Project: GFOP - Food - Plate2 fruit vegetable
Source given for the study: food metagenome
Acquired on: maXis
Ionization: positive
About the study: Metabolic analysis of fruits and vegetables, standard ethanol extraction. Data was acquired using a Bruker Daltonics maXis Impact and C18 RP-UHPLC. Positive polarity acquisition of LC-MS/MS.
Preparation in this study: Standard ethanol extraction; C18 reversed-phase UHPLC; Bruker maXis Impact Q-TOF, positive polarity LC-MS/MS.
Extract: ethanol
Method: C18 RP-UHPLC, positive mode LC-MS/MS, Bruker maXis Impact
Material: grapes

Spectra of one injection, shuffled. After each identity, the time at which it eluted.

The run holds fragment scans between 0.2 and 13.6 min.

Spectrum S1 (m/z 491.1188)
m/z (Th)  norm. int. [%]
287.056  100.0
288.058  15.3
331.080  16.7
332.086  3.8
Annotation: Composition C23H23O12+; not identified further. Class: Flavonoids. Confidence 1.00. Retention 3.5 min.
Peak formulas, by exact mass: 331.080 C17H15O7+ | 287.056 C15H11O6+
Ranked candidates for C23H23O12 [M]+: Cyanidin 3-(6''-acetyl-galactoside), CC(=O)OCC1OC(Oc2cc3c(O)cc(O)cc3[o+]c2-c2ccc(O)c(O)c2)C(O)C(O)C1O 10% | other 90%

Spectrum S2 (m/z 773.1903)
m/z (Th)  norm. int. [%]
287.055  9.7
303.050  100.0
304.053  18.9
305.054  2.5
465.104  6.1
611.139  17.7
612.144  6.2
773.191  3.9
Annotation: Composition C36H37O19+; not identified further. Class: Flavonoids. Confidence 0.92. Retention 3.6 min.
Peak formulas, by exact mass: 773.191 C36H37O19+ (precursor) | 611.139 C30H27O14+ | 465.104 C21H21O12+ | 303.050 C15H11O7+ | 287.055 C15H11O6+

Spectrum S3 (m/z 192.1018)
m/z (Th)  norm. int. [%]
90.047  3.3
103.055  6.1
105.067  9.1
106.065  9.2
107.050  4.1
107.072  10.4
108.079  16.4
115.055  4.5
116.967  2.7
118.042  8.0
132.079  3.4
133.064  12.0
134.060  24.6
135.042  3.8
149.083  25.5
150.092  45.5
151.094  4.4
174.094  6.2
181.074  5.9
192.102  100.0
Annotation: Composition C11H14NO2+; not identified further. Class: Pyridines and derivatives. Confidence 1.00. Retention 2.7 min.
Peak formulas, by exact mass: 192.102 C11H14NO2+ (precursor) | 150.092 C9H12NO+ (C2H2O lost) | 149.083 C9H11NO+• | 134.060 C8H8NO+ (C3H6O lost) | 133.064 C9H9O+ (C2H5NO lost) | 118.042 C8H6O+• | 115.055 C9H7+ (C2H7NO2 lost) | 107.072 C7H9N+• | 107.050 C7H7O+ (C4H7NO lost) | 106.065 C7H8N+ (C4H6O2 lost) | 103.055 C8H7+ (C3H7NO2 lost)

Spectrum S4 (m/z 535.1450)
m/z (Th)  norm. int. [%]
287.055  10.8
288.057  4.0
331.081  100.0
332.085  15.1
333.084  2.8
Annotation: Composition C25H27O13+; not identified further. Class: Flavonoids. Confidence 0.99. Retention 3.8 min.
Peak formulas, by exact mass: 331.081 C17H15O7+ | 287.055 C15H11O6+

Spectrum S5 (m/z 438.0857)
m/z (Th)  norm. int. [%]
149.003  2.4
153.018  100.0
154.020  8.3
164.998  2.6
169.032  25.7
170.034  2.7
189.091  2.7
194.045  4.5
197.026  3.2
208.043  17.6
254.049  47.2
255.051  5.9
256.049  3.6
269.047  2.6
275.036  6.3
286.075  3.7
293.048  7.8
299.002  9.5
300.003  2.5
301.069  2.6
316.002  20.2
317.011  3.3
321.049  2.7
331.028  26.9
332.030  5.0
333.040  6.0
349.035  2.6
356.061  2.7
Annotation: Ion C19H20NO9S+, likely [M+H]+ of C19H19NO9S; structure open. Confidence 0.94. Retention 3.6 min.
Peak formulas, by exact mass: 331.028 C16H11O6S+ | 316.002 C15H8O6S+• | 293.048 C14H13O5S+ | 275.036 C14H11O4S+ | 254.049 C11H12NO4S+ | 208.043 C10H10NO2S+ | 194.045 C9H8NO4+ | 169.032 C8H9O2S+ | 153.018 C7H5O4+

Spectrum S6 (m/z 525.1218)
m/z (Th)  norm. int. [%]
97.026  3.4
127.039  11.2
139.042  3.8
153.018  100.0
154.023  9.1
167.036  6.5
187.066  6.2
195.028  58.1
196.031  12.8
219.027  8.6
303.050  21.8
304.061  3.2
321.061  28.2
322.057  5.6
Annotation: Ion C23H25O14+, likely [M+H]+ of C23H24O14; structure open. Confidence 0.92. Retention 2.9 min.
Peak formulas, by exact mass: 321.061 C15H13O8+ | 303.050 C15H11O7+ | 219.027 C11H7O5+ | 195.028 C9H7O5+ | 153.018 C7H5O4+ | 127.039 C6H7O3+

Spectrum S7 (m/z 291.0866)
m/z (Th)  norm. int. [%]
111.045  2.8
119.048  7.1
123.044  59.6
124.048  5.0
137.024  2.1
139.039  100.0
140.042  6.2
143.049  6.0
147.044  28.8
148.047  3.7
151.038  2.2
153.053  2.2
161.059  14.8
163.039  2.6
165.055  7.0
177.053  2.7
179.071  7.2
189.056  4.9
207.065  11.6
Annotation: Putatively epicatechin (C15H14O6, [M+H]+): Oc1cc(O)c2c(c1)OC(c1ccc(O)c(O)c1)C(O)C2 The isomer 3`,4,4`,5,7-Pentahydroxyflavan (Oc1cc(O)c2c(c1)OC(c1ccc(O)c(O)c1)CC2O) fits about as well. (Phenylpropanoids and polyketides / Flavonoids). Retention 1.7 min.
Peak formulas, by exact mass: 207.065 C11H11O4+ (C4H4O2 lost) | 179.071 C10H11O3+ | 177.053 C10H9O3+ | 165.055 C9H9O3+ | 163.039 C9H7O3+ | 161.059 C10H9O2+ | 151.038 C8H7O3+ | 147.044 C9H7O2+ | 143.049 C10H7O+ | 139.039 C7H7O3+ | 137.024 C7H5O3+ | 123.044 C7H7O2+ | 119.048 C8H7O+ | 111.045 C6H7O2+

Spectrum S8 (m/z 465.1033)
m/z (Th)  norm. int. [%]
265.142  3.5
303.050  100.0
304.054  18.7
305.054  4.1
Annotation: Composition C21H21O12+; not identified further. Confidence 1.00. Retention 2.0 min.
Peak formulas, by exact mass: 303.050 C15H11O7+

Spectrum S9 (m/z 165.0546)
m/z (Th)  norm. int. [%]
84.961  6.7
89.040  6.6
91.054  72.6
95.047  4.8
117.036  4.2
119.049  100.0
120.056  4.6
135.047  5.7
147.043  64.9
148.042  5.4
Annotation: Composition C9H9O3+; not identified further. Class: Cinnamic acids and derivatives. Confidence 1.00. Retention 2.0 min.
Peak formulas, by exact mass: 147.043 C9H7O2+ (H2O lost) | 119.049 C8H7O+ (CH2O2 lost) | 91.054 C7H7+ (C2H2O3 lost)

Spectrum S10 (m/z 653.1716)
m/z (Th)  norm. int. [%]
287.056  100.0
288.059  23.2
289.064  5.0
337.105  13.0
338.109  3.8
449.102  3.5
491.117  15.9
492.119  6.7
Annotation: Ion C29H33O17+, likely [M]+ of C29H33O17; structure open. Confidence 0.95. Retention 3.2 min.
Peak formulas, by exact mass: 491.117 C23H23O12+ | 337.105 C20H17O5+ | 287.056 C15H11O6+
Ranked candidates for C29H33O17 [M]+: CC(=O)OCC1OC(Oc2cc(O)cc3[o+]c(-c4ccc(O)c(O)c4)c(OC4OC(CO)C(O)C(O)C4O)cc23)C(O)C(O)C1O 13% | Cyanidin 3-(6''-acetylglucoside)-5-glucoside, CC(=O)OCC1OC(Oc2cc3c(OC4OC(CO)C(O)C(O)C4O)cc(O)cc3[o+]c2-c2ccc(O)c(O)c2)C(O)C(O)C1O 4% | other 83%

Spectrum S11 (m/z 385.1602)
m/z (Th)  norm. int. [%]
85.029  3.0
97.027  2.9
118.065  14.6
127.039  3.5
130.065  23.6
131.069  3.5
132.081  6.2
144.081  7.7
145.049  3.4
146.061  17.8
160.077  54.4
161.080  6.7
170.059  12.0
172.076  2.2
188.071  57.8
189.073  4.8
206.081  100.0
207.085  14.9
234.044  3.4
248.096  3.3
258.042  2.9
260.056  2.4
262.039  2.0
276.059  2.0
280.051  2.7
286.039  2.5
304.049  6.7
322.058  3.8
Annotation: Ion C17H25N2O8+, likely [M+NH4]+ of C17H21NO8; structure open. Class: Indoles and derivatives. Confidence 0.97. Retention 3.3 min.
Peak formulas, by exact mass: 206.081 C11H12NO3+ | 188.071 C11H10NO2+ | 170.059 C11H8NO+ | 160.077 C10H10NO+ | 146.061 C9H8NO+ | 144.081 C10H10N+ | 132.081 C9H10N+ | 130.065 C9H8N+ | 118.065 C8H8N+
Ranked candidates for C17H21NO8 [M+NH4]+: O=C(O)C(Cc1c[nH]c2ccccc12)OC1OC(CO)C(O)C(O)C1O (in silico) 12% | other 88%

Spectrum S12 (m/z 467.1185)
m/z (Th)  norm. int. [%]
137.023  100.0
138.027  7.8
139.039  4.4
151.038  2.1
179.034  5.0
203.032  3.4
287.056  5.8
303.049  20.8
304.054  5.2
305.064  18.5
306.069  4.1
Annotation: Composition C21H23O12+; not identified further. Confidence 0.99. Retention 3.1 min.
Peak formulas, by exact mass: 305.064 C15H13O7+ | 303.049 C15H11O7+ | 287.056 C15H11O6+ | 179.034 C9H7O4+ | 139.039 C7H7O3+ | 137.023 C7H5O3+

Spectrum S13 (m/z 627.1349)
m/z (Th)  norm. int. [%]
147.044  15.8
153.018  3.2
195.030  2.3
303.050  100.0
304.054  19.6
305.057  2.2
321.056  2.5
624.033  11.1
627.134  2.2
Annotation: Composition C30H27O15+; not identified further. Class: Flavonoids. Confidence 0.98. Retention 3.7 min.
Peak formulas, by exact mass: 627.134 C30H27O15+ (precursor) | 303.050 C15H11O7+ | 147.044 C9H7O2+

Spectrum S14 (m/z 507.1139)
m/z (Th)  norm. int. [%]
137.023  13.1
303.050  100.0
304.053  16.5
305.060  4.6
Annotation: Composition C23H23O13+; not identified further. Class: Flavonoids. Confidence 0.99. Retention 3.4 min.
Peak formulas, by exact mass: 303.050 C15H11O7+ | 137.023 C7H5O3+
Ranked candidates: Delphinidin 3-(acetylglucoside), CC(=O)OCC1OC(Oc2cc3c(O)cc(O)cc3[o+]c2-c2cc(O)c(O)c(O)c2)C(O)C(O)C1O as [M]+ 7% | Quercetin-3-O-glucosyl-6''-acetate, CC(=O)OCC1OC(Oc2c(-c3ccc(O)c(O)c3)oc3cc(O)cc(O)c3c2=O)C(O)C(O)C1O as [M+H]+ 7% | other 86%

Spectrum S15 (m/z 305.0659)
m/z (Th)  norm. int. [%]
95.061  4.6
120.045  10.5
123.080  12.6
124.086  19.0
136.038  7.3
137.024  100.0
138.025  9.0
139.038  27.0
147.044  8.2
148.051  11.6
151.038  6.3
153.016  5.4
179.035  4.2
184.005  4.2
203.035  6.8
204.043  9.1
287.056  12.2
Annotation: Ion C15H13O7+, likely [M+H]+ of C15H12O7; structure open. Confidence 0.93. Retention 3.1 min.
Peak formulas, by exact mass: 287.056 C15H11O6+ (H2O lost) | 203.035 C11H7O4+ | 151.038 C8H7O3+ | 148.051 C9H8O2+• | 147.044 C9H7O2+ | 139.038 C7H7O3+ | 137.024 C7H5O3+
Ranked candidates for C15H12O7 [M+H]+: O=C1C(O)=C(c2ccc(O)c(O)c2)OC2CC(O)=CC(O)=C12 12% | O=C1c2ccc(O)cc2OC(c2c(O)cc(O)cc2O)C1O (in silico) 6% | Dihydrorobinetin, O=C1c2ccc(O)cc2OC(c2cc(O)c(O)c(O)c2)C1O 3% | other 79%

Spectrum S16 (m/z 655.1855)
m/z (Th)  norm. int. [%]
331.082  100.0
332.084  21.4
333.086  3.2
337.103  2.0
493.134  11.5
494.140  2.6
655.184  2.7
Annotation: Composition C29H35O17+; not identified further. Confidence 0.99. Retention 2.9 min.
Peak formulas, by exact mass: 655.184 C29H35O17+ (precursor) | 493.134 C23H25O12+ | 331.082 C17H15O7+

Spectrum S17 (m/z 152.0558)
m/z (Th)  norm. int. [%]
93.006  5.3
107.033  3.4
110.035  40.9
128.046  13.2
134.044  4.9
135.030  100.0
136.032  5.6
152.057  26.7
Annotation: Composition C5H6N5O+; not identified further. Class: Imidazopyrimidines. Confidence 1.00. Retention 0.4 min.
Peak formulas, by exact mass: 152.057 C5H6N5O+ (precursor) | 135.030 C5H3N4O+ (NH3 lost) | 110.035 C4H4N3O+ (CH2N2 lost)

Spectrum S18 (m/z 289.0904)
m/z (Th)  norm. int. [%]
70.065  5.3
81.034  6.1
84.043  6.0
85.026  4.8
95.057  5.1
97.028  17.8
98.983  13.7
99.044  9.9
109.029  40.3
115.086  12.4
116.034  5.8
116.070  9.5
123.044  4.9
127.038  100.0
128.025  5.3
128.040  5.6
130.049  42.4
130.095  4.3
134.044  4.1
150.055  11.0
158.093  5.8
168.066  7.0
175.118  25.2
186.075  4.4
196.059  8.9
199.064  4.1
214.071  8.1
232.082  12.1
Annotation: Composition C12H17O8+; not identified further. Confidence 0.99. Retention 0.3 min.
Peak formulas, by exact mass: 127.038 C6H7O3+ | 123.044 C7H7O2+ | 109.029 C6H5O2+ | 99.044 C5H7O2+ | 97.028 C5H5O2+ | 81.034 C5H5O+

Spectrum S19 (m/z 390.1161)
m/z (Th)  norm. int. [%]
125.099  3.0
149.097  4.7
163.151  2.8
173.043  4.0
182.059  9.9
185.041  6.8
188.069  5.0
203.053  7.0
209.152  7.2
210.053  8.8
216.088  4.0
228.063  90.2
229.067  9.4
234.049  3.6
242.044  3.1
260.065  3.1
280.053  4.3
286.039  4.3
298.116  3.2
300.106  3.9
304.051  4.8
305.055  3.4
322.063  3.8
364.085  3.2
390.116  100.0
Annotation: Ion C17H21NNaO8+, likely [M+Na]+ of C17H21NO8; structure open. Class: Indoles and derivatives. Confidence 0.95. Retention 3.3 min.
Peak formulas, by exact mass: 390.116 C17H21NNaO8+ (precursor) | 228.063 C11H11NNaO3+ | 216.088 C9H14NO5+ | 210.053 C11H9NNaO2+ | 203.053 C6H12NaO6+ | 185.041 C6H10NaO5+ | 182.059 C12H8NO+ | 173.043 C7H9O5+ | 149.097 C10H13O+
Ranked candidates for C17H21NO8 [M+Na]+: O=C(O)C(Cc1c[nH]c2ccccc12)OC1OC(CO)C(O)C(O)C1O (in silico) 17% | other 83%

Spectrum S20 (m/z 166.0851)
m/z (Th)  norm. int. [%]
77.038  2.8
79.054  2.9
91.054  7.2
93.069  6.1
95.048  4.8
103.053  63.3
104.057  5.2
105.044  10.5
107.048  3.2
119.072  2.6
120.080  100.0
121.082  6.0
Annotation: Level 2: Phenylalanine | C9H11NO2 | [M+H]+ | NC(Cc1ccccc1)C(=O)O. Retention 0.5 min.
Peak formulas, by exact mass: 120.080 C8H10N+ phenylalanine immonium | 103.053 C8H7+ (CH5NO2 lost) | 95.048 C6H7O+ (C3H5NO lost) | 93.069 C7H9+ (piece *Cc1ccccc1) | 91.054 C7H7+ benzyl/tropylium | 79.054 C6H7+ (piece *c1ccccc1)
